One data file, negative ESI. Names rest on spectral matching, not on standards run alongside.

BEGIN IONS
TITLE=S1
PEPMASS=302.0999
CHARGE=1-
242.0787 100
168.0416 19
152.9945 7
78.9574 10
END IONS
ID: The ion is C9H21NO8P-. Likely class: Organic phosphoric acids and derivatives. (p = 1.00). Retention 524 s. CE 30.
Annotated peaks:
242.0787 = C7H17NO6P- loss of C2H4O2
168.0416 = C4H11NO4P-
152.9945 = C3H6O5P-
78.9574 = O3P-
Structure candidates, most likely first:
Glycero-3-phosphocholine, C[N+](C)(C)CCOP(=O)([O-])OCC(O)CO as [M+HCOO]- (28%)
CN(C)CCOP(=O)(O)OCC(O)CO as [M+CH3COO]- (9%)
beta-glycerylphosphocholine, C[N+](C)(C)CCOP(=O)([O-])OC(CO)CO as [M+HCOO]- (5%)
none of these (58%)

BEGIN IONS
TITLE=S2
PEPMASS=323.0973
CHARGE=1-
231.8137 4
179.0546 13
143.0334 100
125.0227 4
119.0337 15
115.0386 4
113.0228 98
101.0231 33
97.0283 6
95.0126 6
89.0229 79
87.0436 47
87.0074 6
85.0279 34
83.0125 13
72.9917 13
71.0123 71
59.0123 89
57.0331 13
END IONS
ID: Likely formula C12H20O10 ([M-H]-, ion C12H19O10-). (p = 0.93). Retention 545 s. CE 30.
Annotated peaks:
179.0546 = C6H11O6-
143.0334 = C6H7O4-
125.0227 = C6H5O3-
119.0337 = C4H7O4-
113.0228 = C5H5O3-
101.0231 = C4H5O3-
97.0283 = C5H5O2-
95.0126 = C5H3O2-
89.0229 = C3H5O3-
87.0436 = C4H7O2-
87.0074 = C3H3O3-
85.0279 = C4H5O2-
83.0125 = C4H3O2-
72.9917 = C2HO3-
71.0123 = C3H3O2-
59.0123 = C2H3O2-
57.0331 = C3H5O-

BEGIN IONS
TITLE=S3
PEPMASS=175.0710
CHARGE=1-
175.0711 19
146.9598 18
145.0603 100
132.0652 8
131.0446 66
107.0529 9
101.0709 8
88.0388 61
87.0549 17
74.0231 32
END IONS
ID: Likely formula C6H12N2O4 ([M-H]-, ion C6H11N2O4-). (p = 0.98). Retention 536 s. CE 30.
Annotated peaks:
175.0711 = C6H11N2O4- (precursor)
145.0603 = C5H9N2O3- loss of CH2O
132.0652 = C5H10NO3- loss of HNCO
131.0446 = C4H7N2O3- loss of C2H4O
101.0709 = C4H9N2O- loss of C2H2O3
88.0388 = C3H6NO2- loss of C3H5NO2
87.0549 = C3H7N2O- loss of C3H4O3
74.0231 = C2H4NO2-
Structure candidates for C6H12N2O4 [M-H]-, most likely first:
H-Thr-Gly-OH, CC(O)C(N)C(=O)NCC(=O)O (43%)
H-ser-ala-oh, CC(NC(=O)C(N)CO)C(=O)O (7%)
Glycyl-dl-threonine, CC(O)C(NC(=O)CN)C(=O)O (6%)
none of these (44%)

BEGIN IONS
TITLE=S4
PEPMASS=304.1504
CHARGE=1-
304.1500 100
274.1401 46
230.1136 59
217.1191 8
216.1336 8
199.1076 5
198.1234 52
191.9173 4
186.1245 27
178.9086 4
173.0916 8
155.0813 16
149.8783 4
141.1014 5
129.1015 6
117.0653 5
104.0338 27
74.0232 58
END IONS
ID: The ion is C12H22N3O6-. (p = 1.00). Retention 517 s. CE 30.
Annotated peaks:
304.1500 = C12H22N3O6- (precursor)
216.1336 = C9H18N3O3- loss of C3H4O3
199.1076 = C9H15N2O3-
198.1234 = C9H16N3O2-
173.0916 = C7H13N2O3-
155.0813 = C7H11N2O2-
141.1014 = C7H13N2O-
129.1015 = C6H13N2O-
117.0653 = C4H9N2O2-
104.0338 = C3H6NO3-
74.0232 = C2H4NO2-

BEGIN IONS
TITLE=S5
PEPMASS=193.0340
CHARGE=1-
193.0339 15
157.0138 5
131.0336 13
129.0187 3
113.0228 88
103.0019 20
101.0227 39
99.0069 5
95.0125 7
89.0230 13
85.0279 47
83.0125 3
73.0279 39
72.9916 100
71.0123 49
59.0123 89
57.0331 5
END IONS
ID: The ion is C6H9O7-. Likely class: Organooxygen compounds. (p = 1.00). Retention 521 s. CE 30.
Annotated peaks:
193.0339 = C6H9O7- (precursor)
131.0336 = C5H7O4- loss of CH2O3
113.0228 = C5H5O3- loss of CH4O4
103.0019 = C3H3O4- loss of C3H6O3
101.0227 = C4H5O3- loss of C2H4O4
99.0069 = C4H3O3- loss of C2H6O4
95.0125 = C5H3O2- loss of CH6O5
89.0230 = C3H5O3-
85.0279 = C4H5O2-
73.0279 = C3H5O2-
72.9916 = C2HO3-
71.0123 = C3H3O2-
59.0123 = C2H3O2-
57.0331 = C3H5O-

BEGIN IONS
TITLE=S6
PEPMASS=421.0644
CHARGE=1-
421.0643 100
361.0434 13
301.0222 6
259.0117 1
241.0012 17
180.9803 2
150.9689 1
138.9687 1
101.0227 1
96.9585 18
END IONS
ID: The ion is C12H21O14S-. (p = 0.97). Retention 560 s. CE 30.
Annotated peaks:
421.0643 = C12H21O14S- (precursor)
301.0222 = C8H13O10S-
259.0117 = C6H11O9S-
241.0012 = C6H9O8S-
180.9803 = C4H5O6S-
150.9689 = C3H3O5S-
138.9687 = C2H3O5S-
101.0227 = C4H5O3-
96.9585 = HO4S-

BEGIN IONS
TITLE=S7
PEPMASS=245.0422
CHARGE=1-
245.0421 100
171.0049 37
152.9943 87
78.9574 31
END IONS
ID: The ion is C6H14O8P-. (p = 1.00). Retention 521 s. CE 30.
Annotated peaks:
245.0421 = C6H14O8P- (precursor)
171.0049 = C3H8O6P- loss of C3H6O2
152.9943 = C3H6O5P- loss of C3H8O3
78.9574 = O3P-

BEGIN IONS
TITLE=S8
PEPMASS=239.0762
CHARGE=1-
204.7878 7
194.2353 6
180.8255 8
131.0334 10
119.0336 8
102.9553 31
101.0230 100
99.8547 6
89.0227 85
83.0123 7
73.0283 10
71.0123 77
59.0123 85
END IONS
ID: The ion is C8H15O8-. (p = 0.99). Retention 515 s. CE 30.
Annotated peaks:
131.0334 = C5H7O4-
119.0336 = C4H7O4-
101.0230 = C4H5O3-
89.0227 = C3H5O3-
83.0123 = C4H3O2-
73.0283 = C3H5O2-
71.0123 = C3H3O2-
59.0123 = C2H3O2-
Structure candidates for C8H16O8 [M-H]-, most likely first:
2-(2,2-dihydroxyethoxy)-6-(hydroxymethyl)oxane-3,4,5-triol, OCC1OC(OCC(O)O)C(O)C(O)C1O (10%)
glycero-galacto-Octulose, OCC(O)C1OC(O)(CO)C(O)C(O)C1O (6%)
2-(1,2-dihydroxyethoxy)-6-(hydroxymethyl)oxane-3,4,5-triol, OCC(O)OC1OC(CO)C(O)C(O)C1O (5%)
6-(1,2,3-trihydroxypropyl)oxane-2,3,4,5-tetrol, OCC(O)C(O)C1OC(O)C(O)C(O)C1O (4%)
none of these (75%)

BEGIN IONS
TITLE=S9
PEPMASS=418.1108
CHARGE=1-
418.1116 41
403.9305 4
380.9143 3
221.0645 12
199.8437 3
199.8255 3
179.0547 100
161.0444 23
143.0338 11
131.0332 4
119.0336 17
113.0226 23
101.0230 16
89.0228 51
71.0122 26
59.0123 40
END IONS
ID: Neutral formula C14H25NO11 ([M+Cl]-); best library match Gal.beta.1-4GlcNAc, SMILES CC(=O)NC1C(O)OC(CO)C(OC2OC(CO)C(O)C(O)C2O)C1O. Isomers are not excluded. Retention 514 s. CE 30.
Annotated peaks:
418.1116 = C14H25ClNO11- (precursor)
221.0645 = C8H13O7-
179.0547 = C6H11O6-
161.0444 = C6H9O5-
143.0338 = C6H7O4-
131.0332 = C5H7O4-
119.0336 = C4H7O4-
113.0226 = C5H5O3-
101.0230 = C4H5O3-
89.0228 = C3H5O3-
71.0122 = C3H3O2-
59.0123 = C2H3O2-

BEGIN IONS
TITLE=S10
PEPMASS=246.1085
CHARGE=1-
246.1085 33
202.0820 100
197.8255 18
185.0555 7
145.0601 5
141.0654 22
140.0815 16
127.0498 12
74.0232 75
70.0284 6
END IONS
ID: Likely formula C9H17N3O5 ([M-H]-, ion C9H16N3O5-). (p = 0.99). Retention 551 s. CE 30.
Annotated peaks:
246.1085 = C9H16N3O5- (precursor)
202.0820 = C7H12N3O4- loss of C2H4O
185.0555 = C7H9N2O4- loss of C2H7NO
145.0601 = C5H9N2O3-
141.0654 = C6H9N2O2-
140.0815 = C6H10N3O-
127.0498 = C5H7N2O2-
74.0232 = C2H4NO2-
70.0284 = C3H4NO-

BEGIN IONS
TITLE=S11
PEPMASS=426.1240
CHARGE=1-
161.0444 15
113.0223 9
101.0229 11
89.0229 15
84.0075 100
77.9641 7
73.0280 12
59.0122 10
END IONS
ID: Formula only (level 4): ion C15H24NO13-; adduct uncertain. Retention 547 s. CE 30.
Annotated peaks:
161.0444 = C6H9O5-
113.0223 = C5H5O3-
101.0229 = C4H5O3-
89.0229 = C3H5O3-
84.0075 = C3H2NO2-
73.0280 = C3H5O2-
59.0122 = C2H3O2-

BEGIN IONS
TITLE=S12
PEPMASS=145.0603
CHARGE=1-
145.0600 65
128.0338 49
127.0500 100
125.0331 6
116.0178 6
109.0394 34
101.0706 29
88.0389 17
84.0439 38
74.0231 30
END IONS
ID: [M-H]-, C5H10N2O3, N=C(O)CCC(N)C(=O)O, Glutamine [level 2]. Retention 525 s. CE 30.
Annotated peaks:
145.0600 = C5H9N2O3- (precursor)
128.0338 = C5H6NO3- loss of NH3
127.0500 = C5H7N2O2- loss of H2O
109.0394 = C5H5N2O- loss of 2 H2O
101.0706 = C4H9N2O- loss of CO2
84.0439 = C4H6NO- loss of CH3NO2
74.0231 = C2H4NO2- glycinate

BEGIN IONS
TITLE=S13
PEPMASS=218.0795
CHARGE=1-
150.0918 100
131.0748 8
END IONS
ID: Unknown. Retention 527 s. CE 30.

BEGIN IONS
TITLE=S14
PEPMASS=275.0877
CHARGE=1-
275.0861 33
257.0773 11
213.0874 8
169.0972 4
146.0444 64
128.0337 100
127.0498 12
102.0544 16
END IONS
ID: The ion is C10H15N2O7-. Likely class: Carboxylic acids and derivatives. (p = 1.00). Retention 560 s. CE 30.
Annotated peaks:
275.0861 = C10H15N2O7- (precursor)
169.0972 = C8H13N2O2-
146.0444 = C5H8NO4-
128.0337 = C5H6NO3-
127.0498 = C5H7N2O2-
102.0544 = C4H8NO2-

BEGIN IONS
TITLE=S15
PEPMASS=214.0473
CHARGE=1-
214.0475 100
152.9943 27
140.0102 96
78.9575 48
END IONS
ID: The ion is C5H13NO6P-. (p = 1.00). Retention 539 s. CE 30.
Annotated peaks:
214.0475 = C5H13NO6P- (precursor)
152.9943 = C3H6O5P- loss of C2H7NO
140.0102 = C2H7NO4P- loss of C3H6O2
78.9575 = O3P-

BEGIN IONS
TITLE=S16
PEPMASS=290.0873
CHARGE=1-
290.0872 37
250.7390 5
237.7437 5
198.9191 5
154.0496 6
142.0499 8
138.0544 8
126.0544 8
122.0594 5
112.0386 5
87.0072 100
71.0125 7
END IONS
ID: Likely formula C11H17NO8 ([M-H]-, ion C11H16NO8-). (p = 0.94). Retention 514 s. CE 30.
Annotated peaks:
290.0872 = C11H16NO8- (precursor)
154.0496 = C7H8NO3-
142.0499 = C6H8NO3-
138.0544 = C7H8NO2-
126.0544 = C6H8NO2-
122.0594 = C7H8NO-
112.0386 = C5H6NO2-
87.0072 = C3H3O3-
71.0125 = C3H3O2-
Structure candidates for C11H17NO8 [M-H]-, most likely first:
5-N-Acetyl-2-deoxy-2,3-didehydro-neuraminic acid, CC(=O)NC1C(O)C=C(C(=O)O)OC1C(O)C(O)CO (27%)
CC(=O)NC1C2CC(O)(OC1C(O)C(O)CO)C(=O)O2 (15%)
CC(=O)NC1C(O)CC2(OC2=O)OC1C(O)C(O)CO (6%)
C=C(OC1C(O)C(CO)OC(O)C1NC(C)=O)C(=O)O (3%)
none of these (49%)

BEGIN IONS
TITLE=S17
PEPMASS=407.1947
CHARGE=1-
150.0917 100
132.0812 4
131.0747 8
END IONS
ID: Not annotated. Retention 523 s. CE 30.

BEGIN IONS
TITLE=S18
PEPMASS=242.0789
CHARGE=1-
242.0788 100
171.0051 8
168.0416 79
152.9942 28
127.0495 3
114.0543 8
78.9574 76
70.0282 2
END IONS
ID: The ion is C7H17NO6P-. (p = 1.00). Retention 522 s. CE 30.
Annotated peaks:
242.0788 = C7H17NO6P- (precursor)
171.0051 = C3H8O6P- loss of C4H9N
168.0416 = C4H11NO4P- loss of C3H6O2
152.9942 = C3H6O5P- loss of C4H11NO
114.0543 = C5H8NO2-
78.9574 = O3P-

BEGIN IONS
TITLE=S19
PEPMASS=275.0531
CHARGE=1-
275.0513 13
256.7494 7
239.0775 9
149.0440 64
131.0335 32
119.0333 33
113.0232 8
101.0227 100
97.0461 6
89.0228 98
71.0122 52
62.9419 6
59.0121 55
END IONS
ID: Best ion formula, uncertain: C8H16ClO8-. (p = 0.52). Retention 514 s. CE 30.
Annotated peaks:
275.0513 = C8H16ClO8- (precursor)
149.0440 = C5H9O5-
131.0335 = C5H7O4-
119.0333 = C4H7O4-
113.0232 = C5H5O3-
101.0227 = C4H5O3-
89.0228 = C3H5O3-
71.0122 = C3H3O2-
59.0121 = C2H3O2-
Structure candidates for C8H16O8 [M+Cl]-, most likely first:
OCC(O)C(O)C1OC(O)(CO)C(O)C1O (30%)
OCC(O)C1OC(O)C(O)(CO)C(O)C1O (4%)
glycero-galacto-Octulose, OCC(O)C1OC(O)(CO)C(O)C(O)C1O (3%)
none of these (63%)

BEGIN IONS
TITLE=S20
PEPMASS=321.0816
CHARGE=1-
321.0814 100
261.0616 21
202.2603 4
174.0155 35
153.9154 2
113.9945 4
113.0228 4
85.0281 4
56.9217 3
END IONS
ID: The ion is C12H17O10-. (p = 0.98). Retention 508 s. CE 30.
Annotated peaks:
321.0814 = C12H17O10- (precursor)
174.0155 = C6H6O6-•
113.9945 = C4H2O4-•
113.0228 = C5H5O3-
85.0281 = C4H5O2-

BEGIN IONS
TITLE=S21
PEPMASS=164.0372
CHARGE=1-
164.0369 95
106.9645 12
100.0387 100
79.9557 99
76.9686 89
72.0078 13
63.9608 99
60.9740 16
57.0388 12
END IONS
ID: Putatively Methionine sulfoxide (C5H11NO3S, [M-H]-): CS(=O)CCC(N)C(=O)O. Retention 520 s. CE 30.
Annotated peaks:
164.0369 = C5H10NO3S- (precursor)
100.0387 = C4H6NO2- loss of CH4OS
76.9686 = CHO2S- loss of C4H9NO
72.0078 = C2H2NO2- loss of C3H8OS
60.9740 = CHOS-

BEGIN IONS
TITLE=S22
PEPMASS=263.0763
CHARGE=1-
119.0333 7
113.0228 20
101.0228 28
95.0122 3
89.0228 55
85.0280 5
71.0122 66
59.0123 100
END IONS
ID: Likely formula C10H16O8 ([M-H]-, ion C10H15O8-). (p = 0.87). Retention 540 s. CE 30.
Annotated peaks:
119.0333 = C4H7O4-
113.0228 = C5H5O3-
101.0228 = C4H5O3-
89.0228 = C3H5O3-
85.0280 = C4H5O2-
71.0122 = C3H3O2-
59.0123 = C2H3O2-
Structure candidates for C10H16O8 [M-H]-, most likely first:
Kinsenoside, O=C1CC(OC2OC(CO)C(O)C(O)C2O)CO1 (17%)
none of these (83%)

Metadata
Species: Homo sapiens
MS platform: Thermo Q Exactive Plus Orbitrap
Sample: time: time point 18; material: jejunum lumen supernatant; method: HILIC, negative mode; factor: Time point 18
Dataset: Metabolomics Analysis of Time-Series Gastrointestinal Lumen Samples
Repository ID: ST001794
